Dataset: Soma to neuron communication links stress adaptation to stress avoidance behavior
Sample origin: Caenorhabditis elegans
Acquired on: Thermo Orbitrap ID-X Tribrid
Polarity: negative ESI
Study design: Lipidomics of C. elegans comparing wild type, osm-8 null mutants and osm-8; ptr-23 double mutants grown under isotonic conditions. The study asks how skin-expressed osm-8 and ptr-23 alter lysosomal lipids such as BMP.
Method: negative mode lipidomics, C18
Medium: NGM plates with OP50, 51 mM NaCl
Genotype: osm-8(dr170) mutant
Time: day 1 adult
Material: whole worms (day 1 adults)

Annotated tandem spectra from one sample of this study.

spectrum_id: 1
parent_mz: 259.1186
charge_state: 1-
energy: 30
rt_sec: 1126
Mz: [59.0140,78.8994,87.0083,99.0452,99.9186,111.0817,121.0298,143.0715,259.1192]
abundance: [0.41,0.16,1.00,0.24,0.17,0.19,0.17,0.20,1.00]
assignment: ["C2H3O2-",null,"C3H3O3-","C5H7O2-",null,"C7H11O-","C7H5O2-","C7H11O3-","C12H19O6- precursor"]
Result: The ion is C12H19O6-. (p = 1.00)

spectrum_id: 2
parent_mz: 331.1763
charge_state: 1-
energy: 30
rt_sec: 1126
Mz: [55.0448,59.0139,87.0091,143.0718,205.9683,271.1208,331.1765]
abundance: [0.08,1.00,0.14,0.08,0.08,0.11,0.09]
assignment: [null,"C2H3O2-","C3H3O3-","C7H11O3-",null,null,"C16H27O7- precursor"]
Result: The ion is C16H27O7-. (p = 0.98)

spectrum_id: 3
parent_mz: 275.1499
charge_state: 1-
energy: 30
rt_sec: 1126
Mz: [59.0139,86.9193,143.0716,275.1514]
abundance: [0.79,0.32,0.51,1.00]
assignment: ["C2H3O2-",null,"C7H11O3-","C13H23O6- precursor"]
Result: The ion is C13H23O6-. (p = 0.95)

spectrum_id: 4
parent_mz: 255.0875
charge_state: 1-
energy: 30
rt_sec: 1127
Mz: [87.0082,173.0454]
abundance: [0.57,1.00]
assignment: ["C3H3O3-","C7H9O5-"]
Result: The ion is C12H15O6-. (p = 0.97)

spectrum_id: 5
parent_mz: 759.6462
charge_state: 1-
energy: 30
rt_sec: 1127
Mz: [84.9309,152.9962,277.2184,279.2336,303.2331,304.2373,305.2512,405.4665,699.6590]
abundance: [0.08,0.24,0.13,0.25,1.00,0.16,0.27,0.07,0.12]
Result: Unknown.

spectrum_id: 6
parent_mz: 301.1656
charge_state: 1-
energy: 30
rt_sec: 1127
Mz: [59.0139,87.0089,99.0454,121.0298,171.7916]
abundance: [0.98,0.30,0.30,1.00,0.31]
assignment: ["C2H3O2-","C3H3O3-","C5H7O2-","C7H5O2-",null]
Result: The ion is C15H25O6-. (p = 0.94)

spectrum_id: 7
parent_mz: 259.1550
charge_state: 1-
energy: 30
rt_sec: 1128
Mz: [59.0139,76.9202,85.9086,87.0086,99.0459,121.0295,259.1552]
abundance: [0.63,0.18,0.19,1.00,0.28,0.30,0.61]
assignment: ["C2H3O2-",null,null,"C3H3O3-","C5H7O2-","C7H5O2-","C13H23O5- precursor"]
Result: The ion is C13H23O5-. (p = 1.00)

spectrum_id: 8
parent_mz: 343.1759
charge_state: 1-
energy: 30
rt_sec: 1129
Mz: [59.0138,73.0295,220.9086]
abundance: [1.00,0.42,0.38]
assignment: ["C2H3O2-","C3H5O2-",null]
Result: The ion is C17H27O7-. (p = 0.96)

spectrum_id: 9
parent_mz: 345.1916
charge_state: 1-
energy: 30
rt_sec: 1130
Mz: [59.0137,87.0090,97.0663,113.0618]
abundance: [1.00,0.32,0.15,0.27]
assignment: ["C2H3O2-","C3H3O3-","C6H9O-","C6H9O2-"]
Result: The ion is C17H29O7-. (p = 0.97)

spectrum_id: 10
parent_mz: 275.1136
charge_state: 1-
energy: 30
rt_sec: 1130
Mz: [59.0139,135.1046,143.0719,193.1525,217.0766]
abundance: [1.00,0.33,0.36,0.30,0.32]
assignment: ["C2H3O2-",null,"C7H11O3-",null,null]
Result: The ion is C12H19O7-. (p = 0.93)

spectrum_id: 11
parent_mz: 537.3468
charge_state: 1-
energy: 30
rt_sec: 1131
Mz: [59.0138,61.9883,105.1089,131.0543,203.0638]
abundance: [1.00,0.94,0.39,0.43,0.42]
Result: No annotation.

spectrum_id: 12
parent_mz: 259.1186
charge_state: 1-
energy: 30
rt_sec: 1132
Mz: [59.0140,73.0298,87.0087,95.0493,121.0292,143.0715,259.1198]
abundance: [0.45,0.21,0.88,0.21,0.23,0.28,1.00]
assignment: ["C2H3O2-","C3H5O2-","C3H3O3-","C6H7O-","C7H5O2-","C7H11O3-","C12H19O6- precursor"]
Result: The ion is C12H19O6-. (p = 1.00)

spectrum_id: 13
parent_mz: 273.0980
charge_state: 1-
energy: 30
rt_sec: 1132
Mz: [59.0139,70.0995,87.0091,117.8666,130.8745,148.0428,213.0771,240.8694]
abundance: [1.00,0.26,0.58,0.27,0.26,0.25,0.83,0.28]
assignment: ["C2H3O2-",null,"C3H3O3-",null,null,null,"C10H13O5-",null]
Result: The ion is C12H17O7-. (p = 0.99)

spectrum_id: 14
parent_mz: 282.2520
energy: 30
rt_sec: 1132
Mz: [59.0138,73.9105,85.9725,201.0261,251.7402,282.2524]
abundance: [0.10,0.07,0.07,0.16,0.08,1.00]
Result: Unassigned.

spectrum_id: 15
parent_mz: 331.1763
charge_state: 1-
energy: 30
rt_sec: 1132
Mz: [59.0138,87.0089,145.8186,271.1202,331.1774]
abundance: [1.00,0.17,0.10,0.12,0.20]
assignment: ["C2H3O2-","C3H3O3-",null,null,"C16H27O7- precursor"]
Result: The ion is C16H27O7-. (p = 0.98)

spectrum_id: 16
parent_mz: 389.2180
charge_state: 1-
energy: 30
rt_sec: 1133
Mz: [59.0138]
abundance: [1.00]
assignment: ["C2H3O2-"]
Result: The ion is C19H33O8-. (p = 0.95)

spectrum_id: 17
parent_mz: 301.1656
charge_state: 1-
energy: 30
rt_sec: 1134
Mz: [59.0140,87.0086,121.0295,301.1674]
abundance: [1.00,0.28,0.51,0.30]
assignment: ["C2H3O2-","C3H3O3-","C7H5O2-","C15H25O6- precursor"]
Result: The ion is C15H25O6-. (p = 0.98)

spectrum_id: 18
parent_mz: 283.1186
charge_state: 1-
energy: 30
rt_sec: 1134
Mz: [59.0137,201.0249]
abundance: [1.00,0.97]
assignment: ["C2H3O2-",null]
Result: The ion is C14H19O6-. Another ion of the same compound would help confirm this. (p = 0.90)

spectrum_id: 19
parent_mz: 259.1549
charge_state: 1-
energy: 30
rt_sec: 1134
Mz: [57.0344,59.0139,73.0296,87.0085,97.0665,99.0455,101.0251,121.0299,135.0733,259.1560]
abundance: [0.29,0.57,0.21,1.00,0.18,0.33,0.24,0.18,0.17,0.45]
assignment: ["C3H5O-","C2H3O2-","C3H5O2-","C3H3O3-","C6H9O-","C5H7O2-","C4H5O3-","C7H5O2-",null,"C13H23O5- precursor"]
Result: The ion is C13H23O5-. (p = 1.00)

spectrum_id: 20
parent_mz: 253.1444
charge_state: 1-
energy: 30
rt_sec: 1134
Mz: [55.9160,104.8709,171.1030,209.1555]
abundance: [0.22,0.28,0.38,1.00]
assignment: [null,null,"C9H15O3-","C13H21O2-"]
Result: Ion C14H21O4-, likely [M-H]- of C14H22O4; structure open. (p = 0.94).
Possible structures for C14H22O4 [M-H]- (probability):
  0.32 C=C1C(=O)OC(CCCCCCCC)C1C(=O)O
  0.06 4-methyl-2-octyl-5-oxo-2H-furan-3-carboxylic acid, CCCCCCCCC1OC(=O)C(C)=C1C(=O)O
  0.62 none of these
